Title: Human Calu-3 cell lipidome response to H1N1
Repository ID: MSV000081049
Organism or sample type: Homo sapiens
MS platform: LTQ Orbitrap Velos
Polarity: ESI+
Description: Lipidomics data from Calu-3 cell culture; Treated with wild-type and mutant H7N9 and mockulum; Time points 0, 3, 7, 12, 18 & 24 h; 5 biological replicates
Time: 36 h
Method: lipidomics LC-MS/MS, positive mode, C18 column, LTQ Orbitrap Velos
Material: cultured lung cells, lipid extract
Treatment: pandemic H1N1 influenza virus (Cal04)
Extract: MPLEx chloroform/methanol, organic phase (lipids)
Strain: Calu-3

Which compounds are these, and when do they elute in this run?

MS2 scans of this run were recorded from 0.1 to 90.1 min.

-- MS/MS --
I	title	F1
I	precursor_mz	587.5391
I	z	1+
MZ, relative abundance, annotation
95.0857, 100, C7H11+
109.1012, 58, C8H13+
121.1012, 57, C9H13+
135.1168, 47, C10H15+
93.0700, 41, C7H9+
107.0856, 37, C8H11+
305.2829, 35, C21H37O+
97.0648, 34, C6H9O+
97.1013, 31, C7H13+
587.5432, 31, C39H71O3+ precursor
119.0857, 28, C9H11+
123.1168, 26, C9H15+
91.0542, 21, C7H7+
149.1322, 20, C11H17+
133.1010, 20, C10H13+
105.0700, 17, C8H9+
147.1169, 17, C11H15+
111.1171, 16, C8H15+
Annotation: Tentative composition C39H71O3+. Confidence 0.71. Retention time: 56.69 min.

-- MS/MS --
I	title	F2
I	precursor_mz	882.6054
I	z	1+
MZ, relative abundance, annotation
184.0729, 100, C5H15NO4P+
502.3292, 21, 
308.0659, 16, C11H17O8P+•
307.0054, 16, 
308.0047, 16, 
504.3407, 9, 
478.3286, 8, 
104.1066, 7, C5H14NO+
503.3267, 5, C30H48O4P+
125.0003, 5, C2H6O4P+
476.3199, 5, 
822.4859, 4, 
Annotation: [M+H]+ of PC 44:10, C52H84NO8P (rule-based lipid annotation). Only the total of carbons and double bonds is known. Retention time: 51.36 min.

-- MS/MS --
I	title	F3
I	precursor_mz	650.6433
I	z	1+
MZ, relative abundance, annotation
632.6326, 100, C42H82NO2+ (H2O lost)
284.2945, 38, C18H38NO+
266.2843, 18, C18H36N+
650.6434, 10, C42H84NO3+ precursor
302.3050, 8, C18H40NO2+
264.2681, 7, C18H34N+
265.2712, 7, 
614.6220, 7, C42H80NO+ (2 H2O lost)
Annotation: Ion formula C42H84NO3+; adduct and structure open. Class: Sphingolipids. Confidence 1.00. Retention time: 63.58 min.

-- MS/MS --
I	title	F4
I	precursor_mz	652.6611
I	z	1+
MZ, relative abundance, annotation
284.2945, 100, C18H38NO+
634.6486, 93, C42H84NO2+ (H2O lost)
368.3881, 72, C24H50NO+
266.2839, 68, C18H36N+
95.0856, 13, C7H11+
616.6375, 11, C42H82NO+ (2 H2O lost)
109.1012, 9, C8H13+
254.2836, 9, C17H36N+
311.2941, 9, C20H39O2+
297.2780, 9, C19H37O2+
302.3051, 7, C18H40NO2+
97.1012, 5, C7H13+
123.1167, 4, C9H15+
Annotation: C42H86NO3+; most likely C42H85NO3 as [M+H]+. No structure assigned. Class: Sphingolipids. Confidence 0.97. Retention time: 62.92 min.

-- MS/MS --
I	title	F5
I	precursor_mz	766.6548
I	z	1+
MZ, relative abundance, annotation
264.2683, 100, C18H34N+
252.2684, 12, C17H34N+
282.2789, 11, C18H36NO+
588.6074, 4, C40H78NO+
184.0731, 4, 
Annotation: C46H88NO7+; most likely C46H89NO8 as [M+H-H2O]+. No structure assigned. Class: Sphingolipids. Confidence 0.99. Retention time: 59.87 min.

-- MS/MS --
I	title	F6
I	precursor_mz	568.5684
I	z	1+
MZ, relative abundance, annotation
550.5554, 100, C36H72NO2+ (H2O lost)
284.2948, 73, C18H38NO+
266.2842, 27, C18H36N+
302.3054, 10, C18H40NO2+
532.5454, 8, C36H70NO+ (2 H2O lost)
Annotation: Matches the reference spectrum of Cer 36:0;O2: C36H73NO3, ion [M+H]+. Only the total of carbons and double bonds is known. Class: ceramide. Retention time: 58.25 min.

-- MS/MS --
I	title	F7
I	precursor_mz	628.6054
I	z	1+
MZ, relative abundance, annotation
262.2534, 100, C18H32N+
264.2687, 26, C18H34N+
280.2639, 21, C18H34NO+
250.2536, 13, C17H32N+
263.2568, 12, 
282.2794, 5, C18H36NO+
Annotation: C42H78NO2+; most likely C42H79NO3 as [M+H-H2O]+. No structure assigned. Confidence 0.97. Retention time: 60.74 min.

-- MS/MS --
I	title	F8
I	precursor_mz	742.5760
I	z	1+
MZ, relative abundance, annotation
184.0733, 100, C5H15NO4P+
683.7395, 20, 
682.7141, 18, 
301.1788, 17, 
462.3847, 16, 
580.5751, 16, 
612.5351, 9, C40H70NO3+
576.0454, 9, 
280.1573, 8, 
460.4709, 7, 
234.7645, 7, 
515.1045, 7, 
511.0294, 6, 
615.2784, 6, 
601.3860, 5, 
Annotation: ether phosphatidylcholine; PC O-34:3; C42H80NO7P; [M+H]+. Retention time: 54.41 min.

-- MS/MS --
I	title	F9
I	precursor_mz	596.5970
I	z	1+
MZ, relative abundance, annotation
578.5866, 100, C38H76NO2+ (H2O lost)
284.2945, 54, C18H38NO+
312.3257, 30, C20H42NO+
266.2839, 29, C18H36N+
560.5756, 8, C38H74NO+ (2 H2O lost)
302.3052, 7, C18H40NO2+
95.0856, 5, C7H11+
Annotation: Cer 38:0;O2, C38H77NO3, [M+H]+ (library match). Class: ceramide. Retention time: 61.16 min.

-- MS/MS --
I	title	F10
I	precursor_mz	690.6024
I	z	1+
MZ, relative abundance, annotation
184.0728, 100, 
341.3044, 43, C21H41O3+
389.3048, 25, C25H41O3+
315.2673, 16, C22H35O+
95.0854, 11, C7H11+
133.1008, 9, C10H13+
109.1012, 8, C8H13+
121.1012, 8, C9H13+
297.2570, 8, C22H33+
203.1787, 7, C15H23+
119.0855, 5, C9H11+
131.0857, 5, C10H11+
655.5643, 5, C43H75O4+ (H2O + NH3 lost)
91.0544, 5, C7H7+
97.1010, 5, C7H13+
145.1009, 4, C11H13+
105.0695, 4, C8H9+
135.1170, 4, C10H15+
Annotation: Fragments are those of a diacylglycerol. Mass fits DG 18:0_22:4, C43H76O5, as [M+NH4]+. Retention time: 61.92 min.

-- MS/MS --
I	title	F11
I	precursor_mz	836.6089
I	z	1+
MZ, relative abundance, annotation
146.9817, 100, C2H5NaO4P+
653.5459, 82, 
184.0730, 76, 
631.5654, 44, 
777.5366, 19, C43H79NaO8P+ (C3H9N lost)
836.6086, 7, C46H88NNaO8P+ precursor
467.2532, 4, C23H41NaO6P+
Annotation: Best formula C46H88NO8P as [M+Na]+; not identified further. Retention time: 58.74 min.

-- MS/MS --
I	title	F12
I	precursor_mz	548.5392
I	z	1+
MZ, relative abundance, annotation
264.2681, 100, C18H34N+
282.2787, 18, C18H36NO+
252.2682, 13, C17H34N+
Annotation: C36H70NO2+; most likely C36H71NO3 as [M+H-H2O]+. No structure assigned. Class: Sphingolipids. Confidence 0.99. Retention time: 57.34 min.

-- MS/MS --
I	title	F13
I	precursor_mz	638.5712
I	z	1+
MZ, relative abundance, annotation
311.2940, 100, C20H39O2+
283.2628, 91, C18H35O2+
339.2894, 23, C21H39O3+
184.0716, 7, 
603.5383, 6, 
Annotation: Head-group and chain ions give diacylglycerol: DG 18:1_18:1, C39H72O5, [M+NH4]+. Double-bond positions are not determined. Retention time: 60.19 min.

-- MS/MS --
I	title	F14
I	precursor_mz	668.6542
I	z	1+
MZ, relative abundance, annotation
650.6437, 100, C42H84NO3+ (H2O lost)
284.2944, 40, C18H38NO+
266.2839, 31, C18H36N+
632.6321, 11, C42H82NO2+ (2 H2O lost)
384.3832, 11, C24H50NO2+
311.2940, 6, C20H39O2+
283.2629, 6, C18H35O2+
Annotation: C42H86NO4+; most likely C42H85NO4 as [M+H]+. No structure assigned. Class: Sphingolipids. Confidence 1.00. Retention time: 62.35 min.

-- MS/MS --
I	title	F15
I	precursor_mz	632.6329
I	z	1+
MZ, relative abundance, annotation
632.6335, 100, C42H82NO2+ precursor
284.2950, 16, C18H38NO+
266.2844, 12, C18H36N+
614.6239, 8, C42H80NO+ (H2O lost)
95.0858, 4, C7H11+
615.6281, 3, 
109.1014, 3, C8H13+
366.3735, 3, C24H48NO+
97.1014, 2, C7H13+
285.2982, 2, 
349.3468, 2, C24H45O+
123.1170, 2, C9H15+
267.2877, 2, 
111.1170, 1, C8H15+
331.3363, 1, C24H43+
135.1169, 1, C10H15+
137.1326, 1, C10H17+
Annotation: Ion formula C42H82NO2+; adduct and structure open. Confidence 0.99. Retention time: 63.35 min.

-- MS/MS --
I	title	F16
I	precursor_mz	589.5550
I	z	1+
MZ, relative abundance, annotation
95.0855, 100, C7H11+
279.2679, 95, C19H35O+
121.1010, 67, C9H13+
109.1011, 58, C8H13+
135.1166, 56, C10H15+
97.1011, 48, C7H13+
107.0855, 41, C8H11+
97.0648, 40, C6H9O+
307.2990, 37, C21H39O+
93.0699, 36, C7H9+
123.1167, 26, C9H15+
149.1322, 22, C11H17+
111.1168, 17, C8H15+
137.1323, 12, C10H17+
571.5430, 12, C39H71O2+ (H2O lost)
163.1471, 8, C12H19+
139.1119, 7, C9H15O+
125.0959, 5, C8H13O+
Annotation: Ion formula C39H73O3+; adduct and structure open. Confidence 0.99. Retention time: 59.11 min.

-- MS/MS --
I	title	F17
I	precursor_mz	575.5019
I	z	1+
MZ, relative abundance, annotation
575.5026, 100, C37H67O4+ precursor
95.0856, 57, C7H11+
305.1380, 41, 
109.1013, 40, C8H13+
123.1169, 25, C9H15+
121.1012, 24, C9H13+
263.2369, 23, C18H31O+
135.1168, 22, C10H15+
97.1013, 18, C7H13+
137.1325, 13, C10H17+
149.1325, 11, C11H17+
93.0700, 10, C7H9+
107.0855, 9, C8H11+
245.2261, 8, C18H29+
239.2366, 8, C16H31O+
163.1479, 7, C12H19+
111.1168, 7, C8H15+
237.2212, 6, C16H29O+
Annotation: C37H67O4+; most likely C37H68O5 as [M+H-H2O]+. No structure assigned. Class: Glycerolipids. Confidence 0.93. Retention time: 57.76 min.

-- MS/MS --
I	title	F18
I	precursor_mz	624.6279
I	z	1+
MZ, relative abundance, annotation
606.6172, 100, C40H80NO2+ (H2O lost)
284.2943, 36, C18H38NO+
266.2838, 17, C18H36N+
340.3570, 17, C22H46NO+
302.3049, 8, C18H40NO2+
588.6062, 7, C40H78NO+ (2 H2O lost)
Annotation: C40H81NO3, seen as [M+H]+: Cer 40:0;O2. Belongs to ceramide. Retention time: 63.59 min.

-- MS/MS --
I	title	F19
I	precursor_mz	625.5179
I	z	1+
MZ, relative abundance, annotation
339.2889, 100, C21H39O3+
95.0856, 88, C7H11+
119.0855, 60, C9H11+
121.1012, 57, C9H13+
91.0543, 55, C7H7+
109.1012, 47, C8H13+
93.0699, 44, C7H9+
105.0699, 43, C8H9+
135.1168, 42, C10H15+
133.1011, 40, C10H13+
107.0856, 35, C8H11+
97.1013, 34, C7H13+
203.1791, 29, C15H23+
131.0855, 23, C10H11+
149.1323, 23, C11H17+
147.1168, 21, C11H15+
625.5212, 20, C41H69O4+ precursor
117.0699, 20, C9H9+
Annotation: Ion formula C41H69O4+; adduct and structure open. Class: Glycerolipids. Confidence 0.98. Retention time: 52.12 min.
